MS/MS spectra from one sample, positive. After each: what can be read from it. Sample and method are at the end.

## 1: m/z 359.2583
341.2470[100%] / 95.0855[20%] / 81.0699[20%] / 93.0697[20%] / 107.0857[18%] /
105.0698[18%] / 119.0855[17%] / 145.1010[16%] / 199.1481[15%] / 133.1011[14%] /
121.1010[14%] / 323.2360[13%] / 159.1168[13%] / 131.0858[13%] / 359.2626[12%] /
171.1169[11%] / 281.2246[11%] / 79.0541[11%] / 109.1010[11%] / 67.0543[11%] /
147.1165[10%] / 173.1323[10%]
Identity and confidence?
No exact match. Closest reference: Deoxycholic acid, CC(CCC(=O)O)C1CCC2C3CCC4CC(O)CCC4(C)C3CC(O)C12C ([M+H-H2O]+ 375.2894), shifted by -16.0313 (-CH4). 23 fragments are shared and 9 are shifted. That gives C23H35O3+. The formula is firmer than the structure. Observed at 354 s.

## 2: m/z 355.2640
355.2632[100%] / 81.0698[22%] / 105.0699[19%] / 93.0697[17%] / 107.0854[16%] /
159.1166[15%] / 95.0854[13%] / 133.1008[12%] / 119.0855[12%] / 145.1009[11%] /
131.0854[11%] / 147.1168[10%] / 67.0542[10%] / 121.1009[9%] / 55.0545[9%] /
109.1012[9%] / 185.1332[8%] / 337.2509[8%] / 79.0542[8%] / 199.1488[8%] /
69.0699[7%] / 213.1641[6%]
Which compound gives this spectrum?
Ion formula C24H35O2+; adduct and structure open. May be an in-source fragment. Observed at 354 s.

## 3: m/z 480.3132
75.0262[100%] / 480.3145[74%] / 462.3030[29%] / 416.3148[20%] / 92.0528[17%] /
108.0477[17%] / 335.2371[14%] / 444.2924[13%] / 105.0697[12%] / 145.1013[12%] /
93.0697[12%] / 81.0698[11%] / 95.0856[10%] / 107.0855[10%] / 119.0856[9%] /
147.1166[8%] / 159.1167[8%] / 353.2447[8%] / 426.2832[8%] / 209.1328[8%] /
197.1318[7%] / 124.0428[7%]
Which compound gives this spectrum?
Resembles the [M+H]+ spectrum of a known compound (CSCCNC1CCC2(C)C(C1)CC(O)C1C2CC(O)C2(C)C(C(C)CCC(=O)O)CCC12, m/z 482.3299); the precursor differs by -H2. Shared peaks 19, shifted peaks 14. Likely C27H45NO4S, observed as [M+H]+. The scaffold is a hypothesis. Observed at 354 s.

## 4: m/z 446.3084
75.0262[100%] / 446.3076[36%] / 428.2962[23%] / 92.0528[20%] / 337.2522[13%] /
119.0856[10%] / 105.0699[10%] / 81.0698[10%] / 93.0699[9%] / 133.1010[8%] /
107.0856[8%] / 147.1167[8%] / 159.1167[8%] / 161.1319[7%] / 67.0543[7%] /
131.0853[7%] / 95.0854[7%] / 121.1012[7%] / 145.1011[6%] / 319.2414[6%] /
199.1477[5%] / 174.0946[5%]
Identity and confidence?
Best ion formula, uncertain: C27H44NO2S+. Observed at 354 s.

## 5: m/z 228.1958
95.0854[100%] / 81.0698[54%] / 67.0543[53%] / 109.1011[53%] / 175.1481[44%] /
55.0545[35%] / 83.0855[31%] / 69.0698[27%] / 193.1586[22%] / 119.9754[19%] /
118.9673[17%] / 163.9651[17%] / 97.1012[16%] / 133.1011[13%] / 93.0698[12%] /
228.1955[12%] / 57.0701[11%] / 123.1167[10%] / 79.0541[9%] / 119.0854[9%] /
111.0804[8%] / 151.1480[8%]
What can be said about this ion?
Ion formula C13H26NO2+; adduct and structure open. Observed at 355 s.

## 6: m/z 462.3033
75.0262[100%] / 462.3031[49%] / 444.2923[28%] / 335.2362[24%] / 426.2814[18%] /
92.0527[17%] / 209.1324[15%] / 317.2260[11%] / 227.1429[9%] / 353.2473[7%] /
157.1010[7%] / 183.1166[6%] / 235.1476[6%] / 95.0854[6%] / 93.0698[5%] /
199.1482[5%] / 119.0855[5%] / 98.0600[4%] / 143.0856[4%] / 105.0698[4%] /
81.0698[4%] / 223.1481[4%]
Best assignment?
Best ion formula, uncertain: C27H44NO3S+. May be an in-source fragment. Observed at 356 s.

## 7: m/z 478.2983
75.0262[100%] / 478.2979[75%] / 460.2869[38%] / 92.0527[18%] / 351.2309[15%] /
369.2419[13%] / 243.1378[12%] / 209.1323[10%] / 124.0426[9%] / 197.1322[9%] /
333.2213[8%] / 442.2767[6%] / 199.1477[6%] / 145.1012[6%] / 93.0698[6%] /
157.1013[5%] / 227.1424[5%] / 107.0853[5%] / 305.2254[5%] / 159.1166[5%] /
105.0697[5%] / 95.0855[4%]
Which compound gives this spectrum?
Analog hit: a known compound | CSCCNC1CCC2(C)C(C1)CC(O)C1C2CC(O)C2(C)C(C(C)CCC(=O)O)CCC12 | [M+H]+ | delta -4.0313 | -H4. (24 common, 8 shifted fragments) So [M+H]+ of C27H43NO4S. Most simply four fewer hydrogens (two more double bonds or rings), position undetermined. Treat the relationship as a lead only. Observed at 356 s.

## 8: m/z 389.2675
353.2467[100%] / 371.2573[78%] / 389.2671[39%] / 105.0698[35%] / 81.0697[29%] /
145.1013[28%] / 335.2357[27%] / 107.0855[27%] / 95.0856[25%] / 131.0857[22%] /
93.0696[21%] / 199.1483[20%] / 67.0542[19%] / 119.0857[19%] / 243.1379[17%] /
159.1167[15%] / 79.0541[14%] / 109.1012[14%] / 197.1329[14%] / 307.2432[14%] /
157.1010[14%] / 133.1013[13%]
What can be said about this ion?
Ion formula C24H37O4+; adduct and structure open. Likely class: Steroids and steroid derivatives. May be an in-source fragment. Observed at 357 s.

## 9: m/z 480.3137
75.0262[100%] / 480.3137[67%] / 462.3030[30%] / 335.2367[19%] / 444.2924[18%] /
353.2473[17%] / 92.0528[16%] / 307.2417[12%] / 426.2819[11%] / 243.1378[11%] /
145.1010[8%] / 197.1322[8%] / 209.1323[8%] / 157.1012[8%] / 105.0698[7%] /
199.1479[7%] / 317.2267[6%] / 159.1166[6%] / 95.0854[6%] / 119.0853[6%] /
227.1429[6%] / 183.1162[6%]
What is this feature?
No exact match. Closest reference: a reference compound, CSCCNC1CCC2(C)C(C1)CC(O)C1C2CC(O)C2(C)C(C(C)CCC(=O)O)CCC12 ([M+H]+ 482.3299), shifted by -2.0157 (-H2). (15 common, 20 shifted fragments) That gives C27H45NO4S ([M+H]+). Likely change: two fewer hydrogens (one more ring or double bond). The formula is firmer than the structure. Observed at 358 s.

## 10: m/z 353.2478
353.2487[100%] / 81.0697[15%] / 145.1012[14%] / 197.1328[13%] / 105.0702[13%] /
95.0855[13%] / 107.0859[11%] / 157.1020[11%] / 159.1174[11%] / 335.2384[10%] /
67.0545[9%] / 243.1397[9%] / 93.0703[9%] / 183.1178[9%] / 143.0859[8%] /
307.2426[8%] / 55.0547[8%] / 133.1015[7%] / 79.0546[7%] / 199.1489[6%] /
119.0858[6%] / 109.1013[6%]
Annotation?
Ion formula C24H33O2+; adduct and structure open. May be an in-source fragment. Observed at 358 s.

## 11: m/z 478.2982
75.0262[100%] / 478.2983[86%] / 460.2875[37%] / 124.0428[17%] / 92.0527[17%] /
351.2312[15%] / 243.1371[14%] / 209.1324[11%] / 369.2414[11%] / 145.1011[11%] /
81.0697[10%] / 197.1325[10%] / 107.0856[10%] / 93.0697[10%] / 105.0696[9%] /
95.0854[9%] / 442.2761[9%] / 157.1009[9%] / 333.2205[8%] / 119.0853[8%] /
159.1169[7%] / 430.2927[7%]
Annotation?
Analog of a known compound (CSCCNC1CCC2(C)C(C1)CC(O)C1C2CC(O)C2(C)C(C(C)CCC(=O)O)CCC12); mass difference -4.0313, -H4. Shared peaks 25, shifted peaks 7. Formula C27H43NO4S, [M+H]+. Likely change: four fewer hydrogens (two more double bonds or rings). The link is tentative. Observed at 360 s.

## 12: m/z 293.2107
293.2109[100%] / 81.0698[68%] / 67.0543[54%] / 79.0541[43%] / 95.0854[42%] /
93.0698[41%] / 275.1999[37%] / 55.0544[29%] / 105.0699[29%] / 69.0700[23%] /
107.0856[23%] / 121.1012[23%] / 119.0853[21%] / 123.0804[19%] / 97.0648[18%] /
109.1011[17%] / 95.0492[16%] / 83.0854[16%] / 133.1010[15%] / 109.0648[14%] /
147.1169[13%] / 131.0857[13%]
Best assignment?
Ion formula C18H29O3+; adduct and structure open. Observed at 360 s.

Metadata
Organism: Mus musculus
Mass spectrometer: Q Exactive
Study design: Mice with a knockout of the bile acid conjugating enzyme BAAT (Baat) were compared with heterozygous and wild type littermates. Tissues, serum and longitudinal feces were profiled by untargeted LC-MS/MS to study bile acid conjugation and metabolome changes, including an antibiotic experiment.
Extract: 70% methanol
Material: feces
Genotype: Baat knockout
Title: BAAT knockout mouse metabolome
MassIVE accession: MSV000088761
